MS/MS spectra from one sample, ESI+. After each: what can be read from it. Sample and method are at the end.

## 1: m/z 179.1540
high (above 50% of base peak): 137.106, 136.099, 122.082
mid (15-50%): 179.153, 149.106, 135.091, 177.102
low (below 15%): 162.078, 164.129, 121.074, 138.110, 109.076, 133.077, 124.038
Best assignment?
Fragment formulas: 137.106 C8H13N2+, 109.076 C6H9N2+. Likely formula C11H18N2 ([M+H]+, ion C11H19N2+). Likely class: Diazines. Retention 106 s.

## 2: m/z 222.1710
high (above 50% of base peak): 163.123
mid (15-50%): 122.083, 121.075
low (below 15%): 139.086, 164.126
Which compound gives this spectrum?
Likely formula C11H19N5 ([M+H]+, ion C11H20N5+). Likely class: Diazines. Retention 111 s.

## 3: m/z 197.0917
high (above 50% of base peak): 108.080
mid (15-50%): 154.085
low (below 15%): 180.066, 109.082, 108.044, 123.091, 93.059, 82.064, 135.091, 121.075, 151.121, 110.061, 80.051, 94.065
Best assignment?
Fragment formulas: 180.066 C9H10NO3+, 154.085 C8H12NO2+, 123.091 C7H11N2+, 108.080 C7H10N+, 108.044 C6H6NO+. Likely formula C9H12N2O3 ([M+H]+, ion C9H13N2O3+). Retention 111 s.

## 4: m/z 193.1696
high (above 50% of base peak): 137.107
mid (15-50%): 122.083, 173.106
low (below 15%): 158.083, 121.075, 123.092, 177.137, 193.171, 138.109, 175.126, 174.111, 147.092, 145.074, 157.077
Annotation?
Peaks explained: 137.107 C8H13N2+, 121.075 C7H9N2+. Composition C12H21N2+; not identified further. Retention 114 s.

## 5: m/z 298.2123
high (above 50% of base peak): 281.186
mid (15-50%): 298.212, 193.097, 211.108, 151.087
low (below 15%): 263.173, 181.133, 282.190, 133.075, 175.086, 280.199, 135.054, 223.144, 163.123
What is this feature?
Fragment formulas: 281.186 C15H25N2O3+, 263.173 C15H23N2O2+, 211.108 C10H15N2O3+, 151.087 C8H11N2O+. Composition C15H28N3O3+; not identified further. Retention 121 s.

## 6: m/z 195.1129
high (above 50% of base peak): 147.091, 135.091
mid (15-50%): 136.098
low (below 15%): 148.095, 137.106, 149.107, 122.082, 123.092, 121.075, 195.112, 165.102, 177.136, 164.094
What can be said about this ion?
Main product ions: 165.102 C9H13N2O+, 137.106 C8H13N2+, 123.092 C7H11N2+, 121.075 C7H9N2+. Likely formula C10H14N2O2 ([M+H]+, ion C10H15N2O2+). Retention 125 s.

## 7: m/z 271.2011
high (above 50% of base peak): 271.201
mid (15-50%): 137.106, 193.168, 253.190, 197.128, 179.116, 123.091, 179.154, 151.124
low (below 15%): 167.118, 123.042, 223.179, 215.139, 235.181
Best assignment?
Peaks explained: 193.168 C12H21N2+, 137.106 C8H13N2+. Likely formula C14H26N2O3 ([M+H]+, ion C14H27N2O3+). Retention 131 s.

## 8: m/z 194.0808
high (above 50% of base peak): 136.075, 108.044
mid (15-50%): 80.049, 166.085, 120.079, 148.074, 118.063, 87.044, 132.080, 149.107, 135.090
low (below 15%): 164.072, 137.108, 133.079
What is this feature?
Peaks explained: 166.085 C9H12NO2+, 136.075 C8H10NO+, 108.044 C6H6NO+, 80.049 C5H6N+. Composition C10H12NO3+; not identified further. Retention 139 s.

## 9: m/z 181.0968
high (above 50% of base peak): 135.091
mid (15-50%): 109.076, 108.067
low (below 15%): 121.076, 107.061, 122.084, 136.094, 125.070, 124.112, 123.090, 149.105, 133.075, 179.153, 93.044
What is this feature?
Assigned ions: 133.075 C8H9N2+, 125.070 C6H9N2O+, 123.090 C7H11N2+, 121.076 C7H9N2+, 109.076 C6H9N2+, 107.061 C6H7N2+. Composition C9H13N2O2+; not identified further. Retention 140 s.

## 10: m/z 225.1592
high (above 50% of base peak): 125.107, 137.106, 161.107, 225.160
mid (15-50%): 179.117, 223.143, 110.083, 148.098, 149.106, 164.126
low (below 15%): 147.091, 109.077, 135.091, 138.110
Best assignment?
Fragment formulas: 179.117 C10H15N2O+, 161.107 C10H13N2+, 137.106 C8H13N2+, 125.107 C7H13N2+, 109.077 C6H9N2+. Precursor ion composition C12H21N2O2+; no structure assigned. Retention 144 s.

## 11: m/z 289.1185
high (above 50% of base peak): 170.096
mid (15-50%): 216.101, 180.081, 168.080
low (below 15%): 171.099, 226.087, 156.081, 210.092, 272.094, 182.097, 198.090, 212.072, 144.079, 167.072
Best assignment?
Likely formula C15H16N2O4 ([M+H]+, ion C15H17N2O4+). Retention 147 s.
Candidates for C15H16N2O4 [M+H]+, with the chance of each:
  O=C(O)CCC1NC(C(=O)O)Cc2c1[nH]c1ccccc21 0.49
  O=C(O)CCC1(C(=O)O)NCCc2c1[nH]c1ccccc21 0.09
  other 0.42

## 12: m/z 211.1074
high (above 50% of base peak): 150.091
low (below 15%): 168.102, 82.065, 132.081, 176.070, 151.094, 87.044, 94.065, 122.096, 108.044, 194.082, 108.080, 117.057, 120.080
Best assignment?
Assigned ions: 168.102 C9H14NO2+, 150.091 C9H12NO+, 82.065 C5H8N+. Composition C10H15N2O3+; not identified further. Retention 148 s.

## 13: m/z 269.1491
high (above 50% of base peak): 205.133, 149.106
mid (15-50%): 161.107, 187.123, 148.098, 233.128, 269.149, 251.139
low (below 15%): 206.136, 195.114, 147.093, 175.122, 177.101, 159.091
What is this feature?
Fragments: 205.133 C12H17N2O+, 187.123 C12H15N2+, 161.107 C10H13N2+. Likely formula C13H20N2O4 ([M+H]+, ion C13H21N2O4+). Retention 152 s.

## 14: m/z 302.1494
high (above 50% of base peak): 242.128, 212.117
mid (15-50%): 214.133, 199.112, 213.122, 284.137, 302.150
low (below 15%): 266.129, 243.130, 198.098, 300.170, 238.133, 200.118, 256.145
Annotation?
Peaks explained: 284.137 C16H18N3O2+, 266.129 C16H16N3O+, 242.128 C14H16N3O+, 214.133 C13H16N3+, 212.117 C13H14N3+, 199.112 C14H15O+. Likely formula C16H19N3O3 ([M+H]+, ion C16H20N3O3+). Retention 155 s.

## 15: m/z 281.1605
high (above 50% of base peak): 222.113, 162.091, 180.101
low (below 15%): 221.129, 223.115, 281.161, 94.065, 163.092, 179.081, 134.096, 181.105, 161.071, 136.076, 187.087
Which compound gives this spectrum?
Fragments: 222.113 C12H16NO3+, 221.129 C12H17N2O2+, 180.101 C10H14NO2+, 179.081 C9H11N2O2+, 162.091 C10H12NO+, 94.065 C6H8N+. Level 4: C13H20N4O3 | [M+H]+. Retention 156 s.

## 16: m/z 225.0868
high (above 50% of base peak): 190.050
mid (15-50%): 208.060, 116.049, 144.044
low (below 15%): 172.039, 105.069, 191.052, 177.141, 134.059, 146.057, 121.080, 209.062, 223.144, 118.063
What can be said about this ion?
Assigned ions: 208.060 C10H10NO4+, 190.050 C10H8NO3+, 144.044 C9H6NO+, 116.049 C8H6N+. Composition C10H13N2O4+; not identified further. Retention 157 s.

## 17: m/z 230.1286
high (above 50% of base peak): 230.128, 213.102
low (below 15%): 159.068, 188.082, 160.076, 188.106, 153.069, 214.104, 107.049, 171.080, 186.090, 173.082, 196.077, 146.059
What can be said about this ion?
Fragment formulas: 213.102 C13H13N2O+, 188.082 C10H10N3O+. Likely formula C13H15N3O ([M+H]+, ion C13H16N3O+). Retention 160 s.

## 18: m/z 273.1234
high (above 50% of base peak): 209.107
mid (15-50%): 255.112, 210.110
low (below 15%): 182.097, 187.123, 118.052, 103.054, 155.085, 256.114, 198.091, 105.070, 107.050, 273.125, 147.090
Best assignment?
Main product ions: 255.112 C15H15N2O2+, 209.107 C14H13N2+, 187.123 C12H15N2+, 182.097 C13H12N+, 155.085 C12H11+, 103.054 C8H7+. Likely formula C15H16N2O3 ([M+H]+, ion C15H17N2O3+). Likely class: Carboxylic acids and derivatives. Retention 160 s.

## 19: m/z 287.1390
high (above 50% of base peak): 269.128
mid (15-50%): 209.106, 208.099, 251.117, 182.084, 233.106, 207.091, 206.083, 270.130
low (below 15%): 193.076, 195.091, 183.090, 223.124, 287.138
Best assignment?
Assigned ions: 269.128 C16H17N2O2+, 251.117 C16H15N2O+, 233.106 C16H13N2+, 209.106 C14H13N2+. Composition C16H19N2O3+; not identified further. Likely class: Harmala alkaloids. Retention 162 s.

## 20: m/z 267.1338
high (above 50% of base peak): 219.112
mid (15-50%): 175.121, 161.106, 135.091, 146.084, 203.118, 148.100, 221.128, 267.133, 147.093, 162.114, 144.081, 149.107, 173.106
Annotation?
Fragments: 219.112 C12H15N2O2+, 175.121 C11H15N2+, 161.106 C10H13N2+. Likely formula C13H18N2O4 ([M+H]+, ion C13H19N2O4+). Likely class: Diazines. Retention 162 s.

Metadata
Organism: Solanum tuberosum
MS platform: maXis
Preparation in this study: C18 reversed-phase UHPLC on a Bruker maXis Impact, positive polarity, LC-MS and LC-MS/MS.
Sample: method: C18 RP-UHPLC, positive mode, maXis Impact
Data set: Food potato 2018
Accession: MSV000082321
